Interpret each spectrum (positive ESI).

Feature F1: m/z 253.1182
79.062 2
105.044 2
106.065 9 C7H8N+
121.064 2
129.058 2
133.075 3
134.067 2
137.071 2
147.092 100 C9H11N2+
148.097 17
154.067 2
160.097 2
161.107 93 C10H13N2+
162.112 20
163.122 2
165.100 8
174.079 2
175.085 18
176.092 3
179.082 12 C9H11N2O2+
181.077 2
189.102 11 C11H13N2O+
190.102 3
191.126 2
193.096 15 C10H13N2O2+
193.129 2
194.099 2
197.066 2
197.092 2
207.113 70 C11H15N2O2+
208.115 11
209.137 2
217.096 7
218.103 2
235.107 64 C12H15N2O3+
236.110 11
-> Likely formula C12H16N2O4 ([M+H]+, ion C12H17N2O4+). Likely class: Diazines. Retention 164 s.
Possible structures for C12H16N2O4 [M+H]+ (probability): 3-ethyl-2,5-pyrazinedipropanoic acid, CCc1nc(CCC(=O)O)cnc1CCC(=O)O 43%; Cc1nc(CCC(=O)O)c(C)nc1CCC(=O)O 11%; O=C(O)CCCc1cnc(CCCC(=O)O)cn1 (in silico) 3%; none of these 43%

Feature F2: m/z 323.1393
91.054 12 C7H7+
105.070 10 C8H9+
106.093 3
117.061 4
120.077 6
130.063 13
131.085 3
132.080 69
133.086 4
134.086 3
145.072 3
150.090 4
157.080 5
158.075 4
169.076 10 C11H9N2+
170.080 4
171.073 4
178.084 6
181.081 3
182.095 6
183.103 8
189.015 4
197.117 5
198.131 3
202.061 3
203.086 5 C16H11+
205.095 4
220.112 100 C16H14N+
221.117 13
227.174 3
231.101 3
246.113 3
258.110 5
259.124 13
277.141 7
305.133 8
-> Likely formula C19H18N2O3 ([M+H]+, ion C19H19N2O3+). Retention 220 s.
Possible structures for C19H18N2O3 [M+H]+ (probability): O=C(CNC(Cc1ccccc1)C(=O)O)c1c[nH]c2ccccc12 (in silico) 16%; none of these 84%

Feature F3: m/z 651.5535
185.998 4
193.134 4
201.131 6
211.135 13
221.036 5
241.095 6
325.157 4
337.106 5
337.274 100 C21H37O3+
338.114 4
338.268 12
339.283 7
357.018 4
362.208 5
389.925 4
407.804 6
434.317 4
456.148 4
532.198 4
535.539 4
546.224 5
552.268 4
558.908 5
571.856 4
-> Ion formula C38H76NaO6+; adduct and structure open. Likely class: Fatty Acyls. Retention 484 s.

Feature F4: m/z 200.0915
77.038 1
80.051 2
91.052 1
94.079 1
98.022 1
108.045 5
108.081 11 C7H10N+
109.089 3
110.057 3
110.097 6
111.098 3
112.077 4
118.055 1
118.073 1
119.052 2
120.079 3
121.064 1
121.098 1
123.068 3
126.055 1
129.995 2
132.082 2
136.075 100 C8H10NO+
137.080 7
138.093 5
140.069 3
142.064 1
147.043 2
154.085 33 C8H12NO2+
154.114 1
155.088 4
156.142 2
181.078 1
182.083 10
182.124 2
183.090 3
-> Ion formula C9H14NO4+; adduct and structure open. This ion alone may not settle the call. Retention 48 s.

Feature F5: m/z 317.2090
91.055 66 C7H7+
93.071 52 C7H9+
95.085 100 C7H11+
100.990 22
105.072 73
109.100 84 C8H13+
119.085 51 C9H11+
121.102 44 C9H13+
133.102 69 C10H13+
137.132 47 C10H17+
139.109 23 C7H16NaO+
147.116 89 C11H15+
147.140 24
148.122 25
149.132 41 C11H17+
151.116 29
161.130 50
163.149 46
165.125 22 C9H18NaO+
175.146 57
176.155 27
179.143 36 C12H19O+
189.160 34
197.050 25
207.044 26
243.068 21
243.096 30
245.079 26
245.226 97
261.105 77
263.234 49
263.264 21
265.133 23
279.116 24
296.893 25
317.209 44 C18H30NaO3+ precursor
-> Ion formula C18H30NaO3+; adduct and structure open. This ion alone may not settle the call. Retention 404 s.

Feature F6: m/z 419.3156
93.070 8 C7H9+
95.087 11
109.100 11
121.098 14
131.084 18
145.100 64
147.115 23
149.130 8
159.117 21 C12H15+
163.149 17 C12H19+
171.120 12
175.147 13 C13H19+
183.116 9 C14H15+
185.130 15
187.148 24 C14H19+
189.164 14 C14H21+
199.145 23
201.164 40 C15H21+
202.169 10
213.165 20
215.179 46 C16H23+
216.183 9
227.081 10
229.158 15 C16H21O+
229.193 16
245.153 25 C16H21O2+
259.165 10
309.257 100 C23H33+
310.264 15 C23H34+•
313.204 9
329.842 10
337.246 34
355.263 39 C24H35O2+
356.263 8
401.348 14
417.368 10
-> Ion formula C26H43O4+; adduct and structure open. Likely class: Steroids and steroid derivatives. Retention 415 s.
Possible structures for C26H42O4 [M+H]+ (probability): COC(=O)CCC(C)C1CCC2C3CCC4CC(OC)CCC4(C)C3CC(=O)C12C 14%; COC(=O)CCC(C)C1CCC2C3C(OC)CC4CC(=O)CCC4(C)C3CCC12C 7%; COC(=O)CCC(C)C1CCC2C3C(=O)CC4CC(OC)CCC4(C)C3CCC12C 4%; none of these 75%

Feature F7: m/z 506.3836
86.097 10 C5H12N+
95.087 10
107.085 10 C8H11+
109.101 10 C8H13+
119.083 10
121.100 14
132.101 53
133.103 11
135.114 11
147.118 15
161.132 13 C12H17+
173.134 10
175.146 18
177.128 11
187.150 17
189.127 11
199.149 10
201.164 10 C15H21+
211.147 31 C16H19+
213.162 22
214.145 19
215.177 29
225.161 15
227.180 17
229.156 30
229.191 19
231.172 11
239.176 13
297.217 10
321.257 54
322.258 13
337.265 10
339.267 80
340.271 34
470.362 100 C30H48NO3+
471.366 22
-> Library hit: Ile-DCA; C30H51NO5; [M+H]+; CCC(C)C(NC(=O)CCC(C)C1CCC2C3CCC4CC(O)CCC4(C)C3CC(O)C12C)C(=O)O. Alternative with the same formula: Leucine conjugated chenodeoxycholic acid (CC(C)CC(NC(=O)CCC(C)C1CCC2C3C(O)CC4CC(O)CCC4(C)C3CCC12C)C(=O)O). Retention 374 s.

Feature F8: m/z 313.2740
81.071 18
93.068 12
94.077 9
95.085 100 C7H11+
96.091 8
105.068 22
107.086 41 C8H11+
109.101 45 C8H13+
110.102 7
111.119 8
121.106 7
122.108 9
123.118 54
124.120 12
131.087 7
133.101 22 C10H13+
135.117 32 C10H15+
137.095 13 C9H13O+
137.132 18 C10H17+
141.127 46 C9H17O+
142.132 15
147.116 27 C11H15+
155.135 8
161.131 44 C12H17+
169.162 15
177.166 10
184.174 8
190.173 7
197.186 10
235.236 15
245.226 23 C18H29+
246.232 12
253.249 14
261.034 8
263.236 11 C18H31O+
290.946 8
-> Likely formula C19H36O3 ([M+H]+, ion C19H37O3+). Retention 488 s.
Possible structures for C19H36O3 [M+H]+ (probability): Methyl 10-oxooctadecanoate, CCCCCCCCC(=O)CCCCCCCCC(=O)OC 10%; none of these 90%

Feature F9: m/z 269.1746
81.070 17 C6H9+
91.055 38
93.070 46 C7H9+
95.084 41
105.070 100 C8H9+
107.086 58 C8H11+
109.065 24 C7H9O+
109.101 24 C8H13+
119.085 70 C9H11+
121.098 39
123.080 22 C8H11O+
131.085 27 C10H11+
133.100 85 C10H13+
135.082 19
135.119 19
137.058 36
142.076 20
145.101 41 C11H13+
147.116 65 C11H15+
149.096 29 C10H13O+
158.106 26
159.115 37
161.098 17
161.134 31
163.109 29
163.147 32 C12H19+
173.135 30
175.113 25
179.105 56
187.149 38
191.141 21
193.118 19
207.138 26 C13H19O2+
215.142 21 C15H19O+
221.152 17 C14H21O2+
233.154 34
-> Ion formula C15H25O4+; adduct and structure open. Retention 153 s.
Possible structures for C15H24O4 [M+H]+ (probability): Deoxydihydro-artemisinin, CC1CCC2C(C)C(O)OC3OC4(C)CCC1C32O4 6%; CC1CCC2C(C)COC3OC4(C)CCC1C32OO4 4%; none of these 90%

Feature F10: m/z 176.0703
103.053 15 C8H7+
104.056 3
117.057 2
117.113 1
128.054 1
130.065 100 C9H8N+
131.067 13
134.060 1
-> Likely formula C10H9NO2 ([M+H]+, ion C10H10NO2+). Likely class: Indoles and derivatives. Retention 200 s.
Possible structures for C10H9NO2 [M+H]+ (probability): Indole-3-acetic acid, O=C(O)Cc1c[nH]c2ccccc12 35%; none of these 65%

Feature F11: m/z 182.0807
91.055 3
94.067 3
107.045 2
108.057 3
108.079 9
109.090 4
110.095 11
112.060 3
113.079 2
115.051 5
117.058 3
118.063 7
123.070 5
136.076 100 C8H10NO+
136.988 3
137.079 10
138.090 2
141.055 3
143.068 2
151.092 3
154.086 21 C8H12NO2+
182.081 19 C9H12NO3+ precursor
-> Ion formula C9H12NO3+; adduct and structure open. Retention 52 s.

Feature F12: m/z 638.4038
121.096 3
134.059 100 C8H8NO+
134.101 3
135.062 8
145.100 4
147.115 5
152.071 78 C8H10NO2+
153.071 5
159.113 3
161.131 4
175.114 7
175.150 4
185.132 3
203.140 3
205.158 8 C14H21O+
227.135 3
231.146 4
235.121 3
267.188 3
287.120 3
323.065 3
344.311 3
351.185 3
393.276 5
423.327 3
424.344 4
445.210 3
451.319 6 C30H43O3+
469.329 8 C30H45O4+
470.338 3
497.768 3
519.605 3
620.420 3
621.411 3
623.308 4
638.400 33 C38H56NO7+ precursor
-> Likely formula C38H55NO7 ([M+H]+, ion C38H56NO7+). Likely class: Prenol lipids. Retention 394 s.
Possible structures for C38H55NO7 [M+H]+ (probability): CNc1ccccc1C(=O)OC1CC2(C)C(O)CC3(C)C(C(=O)CC4C5(C)CCC(O)C(C)(CO)C5CCC43C)C2CC1(C)C=O 44%; CNc1ccccc1C(=O)OC1CC2(C)C(O)CC3(C)C4(C)CCC5C(C)(CO)C(O)CCC5(C)C4CC4OC43C2CC1(C)C=O 18%; none of these 38%

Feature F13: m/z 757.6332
109.100 5 C8H13+
135.117 6 C10H15+
141.126 11 C9H17O+
149.131 6 C11H17+
163.148 6 C12H19+
165.127 6 C11H17O+
175.148 6 C13H19+
177.162 7
179.178 6
187.149 5 C14H19+
189.164 13 C14H21+
191.178 8
193.158 6 C13H21O+
195.180 5
201.166 9
203.179 15 C15H23+
207.176 10
215.180 12
217.196 13 C16H25+
219.174 10 C15H23O+
221.189 13 C15H25O+
233.189 7 C16H25O+
245.226 12 C18H29+
246.229 6
247.207 7
253.251 19 C17H33O+
257.226 6 C19H29+
263.236 15 C18H31O+
281.247 14 C18H33O2+
299.259 100 C18H35O3+
300.262 23
411.359 7
423.361 33 C30H47O+
424.367 9
441.375 25
442.376 9
-> Ion formula C48H85O6+; adduct and structure open. Retention 438 s.

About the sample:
Organism or sample type: Mus musculus
Instrument: impact
Study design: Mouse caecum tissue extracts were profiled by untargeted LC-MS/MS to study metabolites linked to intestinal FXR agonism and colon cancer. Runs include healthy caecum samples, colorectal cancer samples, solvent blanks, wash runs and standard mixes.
Material: caecum tissue
Method: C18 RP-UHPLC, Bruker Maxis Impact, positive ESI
Health: healthy
Extract: methanol-water (1:1)
Title: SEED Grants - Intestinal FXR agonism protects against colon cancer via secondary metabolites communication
